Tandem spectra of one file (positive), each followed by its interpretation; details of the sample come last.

{"Title": "S1", "PrecursorCharge": "1+", "ParentMz": 675.5423, "peaks": [[184.0727,100],[185.0724,12],[98.9846,10,"H4O4P+"],[365.1723,8],[184.0093,7],[311.2563,6,"C19H35O3+"],[185.0930,6],[105.1129,5],[120.0007,5],[186.0744,4],[313.1722,4],[66.9233,4],[104.1064,4,"C5H14NO+"],[577.5201,4]]}
-> Level 3: SM 32:1;O2 | C37H75N2O6P | [M+H]+. Sum composition; the individual chains are not resolved. It comes off at 1.9 min.

{"Title": "S2", "PrecursorCharge": "1+", "ParentMz": 730.5740, "peaks": [[339.2894,100,"C21H39O3+"],[184.0744,67],[392.2867,42],[340.2930,39],[337.2697,27],[338.2722,22],[364.2961,22,"C19H43NO3P+"],[586.5297,19,"C35H73NO3P+"],[247.2462,18],[151.0088,16],[181.0442,15],[497.2665,15],[121.0985,15],[185.0759,15],[261.2532,14],[79.1142,14],[508.6975,14],[177.1680,14],[591.5632,14],[231.0658,13,"C13H11O4+"],[266.1783,13],[390.2816,13,"C27H36NO+"],[589.5451,13],[339.3389,13],[107.0846,12,"C8H11+"],[519.2568,12],[167.1402,12],[311.6892,12]]}
-> The ion is best explained as C41H81NO7P+. It comes off at 2.6 min.

{"Title": "S3", "PrecursorCharge": "1+", "ParentMz": 675.5418, "peaks": [[184.0735,100],[216.9236,18],[233.0221,13],[297.9703,11],[340.1747,11],[214.0056,11],[323.9043,10],[175.0313,10],[148.0119,10],[185.0760,10],[200.9473,10],[453.7982,9],[125.0021,9],[274.8721,9],[86.0958,9,"C5H12N+"],[243.9379,9],[300.1016,9],[305.9410,9],[252.8763,9],[283.2804,8],[298.8116,8],[375.9479,8],[292.0022,8],[452.3046,8],[186.1159,8],[309.2724,8],[395.1311,8],[445.7291,8]]}
-> SM 32:1;O2, C37H75N2O6P, [M+H]+; sphingomyelin by its class-specific fragments. Sum composition; the individual chains are not resolved. It comes off at 3.0 min.

{"Title": "S4", "PrecursorCharge": "1+", "ParentMz": 772.6195, "peaks": [[184.0741,100],[710.5049,11],[772.6169,11,"precursor"],[709.5008,8],[184.1052,7],[86.0979,6],[312.3086,6],[478.2114,6],[257.9478,6],[332.9697,5],[346.8040,5],[732.5008,5],[350.3485,5],[472.7064,5],[591.5706,5,"C39H75O3+"],[87.0449,5,"C4H7O2+"],[502.3172,5],[104.1059,5,"C5H14NO+"],[146.9888,5],[161.0147,5],[194.8990,5],[269.1553,5,"C18H21O2+"],[443.8317,5],[216.9278,5],[349.9839,5],[715.2257,5],[201.1637,5,"C15H21+"],[504.2929,5]]}
-> Level 3: PC O-36:2 | C44H86NO7P | [M+H]+. Sum composition; the individual chains are not resolved. It comes off at 3.7 min.

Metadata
Acquired on: maXis
Study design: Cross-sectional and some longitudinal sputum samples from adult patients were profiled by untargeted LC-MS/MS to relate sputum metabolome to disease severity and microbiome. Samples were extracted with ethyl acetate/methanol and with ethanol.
Run details: method: C18 reversed-phase, positive ESI, maXis qTOF; run type: blank
Data set: Cross Sectional CF Sputum Samples
